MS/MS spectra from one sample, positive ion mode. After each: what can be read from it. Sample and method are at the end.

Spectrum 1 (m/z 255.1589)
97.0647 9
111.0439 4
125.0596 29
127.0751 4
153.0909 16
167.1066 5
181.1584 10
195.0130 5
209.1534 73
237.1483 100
Ion C14H23O4+, likely [M+H]+ of C14H22O4; structure open. Elutes at 3.7 min.
Annotated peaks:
237.1483 = C14H21O3+ (H2O lost)
209.1534 = C13H21O2+ (CH2O2 lost)
181.1584 = C12H21O+ (C2H2O3 lost)
167.1066 = C10H15O2+ (C4H8O2 lost)
153.0909 = C9H13O2+
125.0596 = C7H9O2+
111.0439 = C6H7O2+
97.0647 = C6H9O+

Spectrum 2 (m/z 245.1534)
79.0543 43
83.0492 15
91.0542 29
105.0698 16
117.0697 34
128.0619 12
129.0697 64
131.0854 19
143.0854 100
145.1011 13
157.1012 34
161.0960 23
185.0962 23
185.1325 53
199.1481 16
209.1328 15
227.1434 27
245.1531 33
Composition C16H21O2+; not identified further. Elutes at 3.7 min.
Annotated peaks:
245.1531 = precursor
227.1434 = C16H19O+ (H2O lost)
209.1328 = C16H17+ (2 H2O lost)
199.1481 = C15H19+ (CH2O2 lost)
185.1325 = C14H17+ (C2H4O2 lost)
185.0962 = C13H13O+ (C3H8O lost)
161.0960 = C11H13O+ (C5H8O lost)
157.1012 = C12H13+ (C4H8O2 lost)
145.1011 = C11H13+
143.0854 = C11H11+
131.0854 = C10H11+
129.0697 = C10H9+
128.0619 = C10H8+•
117.0697 = C9H9+
105.0698 = C8H9+
91.0542 = C7H7+
83.0492 = C5H7O+
79.0543 = C6H7+

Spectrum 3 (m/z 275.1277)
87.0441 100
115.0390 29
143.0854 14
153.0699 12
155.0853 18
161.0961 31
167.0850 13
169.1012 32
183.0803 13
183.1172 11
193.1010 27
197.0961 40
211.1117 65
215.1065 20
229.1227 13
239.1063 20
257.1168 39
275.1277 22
Composition C16H19O4+; not identified further. Elutes at 4.0 min.
Annotated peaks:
275.1277 = precursor
257.1168 = C16H17O3+ (H2O lost)
239.1063 = C16H15O2+ (2 H2O lost)
229.1227 = C15H17O2+ (CH2O2 lost)
215.1065 = C14H15O2+ (C2H4O2 lost)
211.1117 = C15H15O+ (CH2O2 + H2O lost)
197.0961 = C14H13O+ (C2H6O3 lost)
193.1010 = C15H13+ (CH6O4 lost)
183.1172 = C14H15+ (C2H4O4 lost)
183.0803 = C13H11O+ (C3H8O3 lost)
169.1012 = C13H13+
167.0850 = C13H11+
161.0961 = C11H13O+
155.0853 = C12H11+
153.0699 = C12H9+
143.0854 = C11H11+
115.0390 = C5H7O3+
87.0441 = C4H7O2+

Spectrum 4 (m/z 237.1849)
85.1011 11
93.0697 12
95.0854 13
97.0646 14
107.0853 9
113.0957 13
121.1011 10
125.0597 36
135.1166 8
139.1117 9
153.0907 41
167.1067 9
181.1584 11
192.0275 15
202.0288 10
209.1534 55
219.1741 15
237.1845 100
Composition C15H25O2+; not identified further. Elutes at 4.0 min.
Annotated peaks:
237.1845 = precursor
219.1741 = C15H23O+ (H2O lost)
209.1534 = C13H21O2+ (C2H4 lost)
181.1584 = C12H21O+ (C3H4O lost)
167.1067 = C10H15O2+ (C5H10 lost)
153.0907 = C9H13O2+ (C6H12 lost)
139.1117 = C9H15O+ (C6H10O lost)
135.1166 = C10H15+
125.0597 = C7H9O2+
121.1011 = C9H13+
113.0957 = C7H13O+
107.0853 = C8H11+
97.0646 = C6H9O+
95.0854 = C7H11+
93.0697 = C7H9+
85.1011 = C6H13+

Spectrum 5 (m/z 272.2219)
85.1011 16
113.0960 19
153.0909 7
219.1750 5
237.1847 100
Ion C15H30NO3+, likely [M+NH4]+ of C15H26O3; structure open. Elutes at 4.0 min.
Annotated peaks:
237.1847 = C15H25O2+ (H2O + NH3 lost)
219.1750 = C15H23O+ (2 H2O + NH3 lost)
113.0960 = C7H13O+
85.1011 = C6H13+

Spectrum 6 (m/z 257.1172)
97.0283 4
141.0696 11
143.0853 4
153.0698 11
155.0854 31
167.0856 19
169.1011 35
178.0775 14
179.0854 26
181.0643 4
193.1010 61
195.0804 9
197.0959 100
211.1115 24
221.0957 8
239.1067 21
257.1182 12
Composition C16H17O3+; not identified further. Elutes at 4.1 min.
Annotated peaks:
257.1182 = precursor
239.1067 = C16H15O2+ (H2O lost)
221.0957 = C16H13O+ (2 H2O lost)
211.1115 = C15H15O+ (CH2O2 lost)
197.0959 = C14H13O+ (C2H4O2 lost)
195.0804 = C14H11O+ (C2H6O2 lost)
193.1010 = C15H13+ (CH2O2 + H2O lost)
179.0854 = C14H11+ (C2H6O3 lost)
178.0775 = C14H10+•
169.1011 = C13H13+ (C3H4O3 lost)
167.0856 = C13H11+ (C3H6O3 lost)
155.0854 = C12H11+
153.0698 = C12H9+
143.0853 = C11H11+
141.0696 = C11H9+
97.0283 = C5H5O2+

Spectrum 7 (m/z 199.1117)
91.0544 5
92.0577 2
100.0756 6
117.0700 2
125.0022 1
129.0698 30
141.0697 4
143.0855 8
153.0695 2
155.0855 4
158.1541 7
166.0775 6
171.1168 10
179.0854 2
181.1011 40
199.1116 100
Composition C14H15O+; not identified further. Elutes at 4.2 min.
Annotated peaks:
199.1116 = precursor
181.1011 = C14H13+ (H2O lost)
171.1168 = C13H15+ (CO lost)
166.0775 = C13H10+•
155.0855 = C12H11+ (C2H4O lost)
153.0695 = C12H9+ (C2H6O lost)
143.0855 = C11H11+ (C3H4O lost)
141.0697 = C11H9+ (C3H6O lost)
129.0698 = C10H9+ (C4H6O lost)
91.0544 = C7H7+

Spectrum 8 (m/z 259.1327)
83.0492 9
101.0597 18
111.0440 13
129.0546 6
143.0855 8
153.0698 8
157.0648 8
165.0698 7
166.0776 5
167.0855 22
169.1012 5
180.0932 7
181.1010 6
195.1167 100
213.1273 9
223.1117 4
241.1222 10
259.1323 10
Composition C16H19O3+; not identified further. Elutes at 4.3 min.
Annotated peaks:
259.1323 = precursor
241.1222 = C16H17O2+ (H2O lost)
223.1117 = C16H15O+ (2 H2O lost)
213.1273 = C15H17O+ (CH2O2 lost)
195.1167 = C15H15+ (CH2O2 + H2O lost)
181.1010 = C14H13+ (C2H6O3 lost)
169.1012 = C13H13+ (C3H6O3 lost)
167.0855 = C13H11+ (C3H8O3 lost)
165.0698 = C13H9+ (C3H10O3 lost)
157.0648 = C11H9O+
153.0698 = C12H9+
143.0855 = C11H11+
129.0546 = C6H9O3+
111.0440 = C6H7O2+
101.0597 = C5H9O2+
83.0492 = C5H7O+

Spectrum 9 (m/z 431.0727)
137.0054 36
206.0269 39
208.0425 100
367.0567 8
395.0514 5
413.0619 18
Ion C20H19N2O5S2+, likely [M+H]+ of C20H18N2O5S2; structure open. Elutes at 4.3 min.
Annotated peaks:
413.0619 = C20H17N2O4S2+ (H2O lost)
395.0514 = C20H15N2O3S2+ (2 H2O lost)
367.0567 = C19H15N2O2S2+ (CH2O2 + H2O lost)
208.0425 = C10H10NO2S+
206.0269 = C10H8NO2S+
137.0054 = C7H5OS+

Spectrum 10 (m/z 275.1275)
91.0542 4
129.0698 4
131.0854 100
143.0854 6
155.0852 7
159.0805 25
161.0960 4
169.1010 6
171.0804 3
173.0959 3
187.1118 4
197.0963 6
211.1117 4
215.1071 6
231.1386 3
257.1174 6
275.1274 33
Composition C16H19O4+; not identified further. Elutes at 4.5 min.
Annotated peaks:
275.1274 = precursor
257.1174 = C16H17O3+ (H2O lost)
215.1071 = C14H15O2+ (C2H4O2 lost)
197.0963 = C14H13O+ (C2H6O3 lost)
169.1010 = C13H13+
159.0805 = C11H11O+
155.0852 = C12H11+
143.0854 = C11H11+
131.0854 = C10H11+
91.0542 = C7H7+

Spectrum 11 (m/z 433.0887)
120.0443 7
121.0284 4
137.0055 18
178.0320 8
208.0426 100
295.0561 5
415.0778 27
Ion C20H21N2O5S2+, likely [M+H]+ of C20H20N2O5S2; structure open. Elutes at 4.5 min.
Annotated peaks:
415.0778 = C20H19N2O4S2+ (H2O lost)
295.0561 = C13H15N2O2S2+
208.0426 = C10H10NO2S+
178.0320 = C9H8NOS+
137.0055 = C7H5OS+
120.0443 = C7H6NO+

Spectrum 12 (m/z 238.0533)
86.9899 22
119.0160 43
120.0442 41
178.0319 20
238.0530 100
Ion C11H12NO3S+, likely [M+H]+ of C11H11NO3S; structure open. Elutes at 4.6 min.
Annotated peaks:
238.0530 = precursor
178.0319 = C9H8NOS+ (C2H4O2 lost)
120.0442 = C7H6NO+
119.0160 = C4H7O2S+
86.9899 = C3H3OS+
Candidates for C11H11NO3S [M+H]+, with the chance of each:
COC(=O)C1CSC(c2ccccc2O)=N1 0.46
something else 0.54

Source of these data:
Source: Pseudomonas
Acquired on: Q Exactive
Fraction: 2
Data set: Fractions Pseudomonas
MassIVE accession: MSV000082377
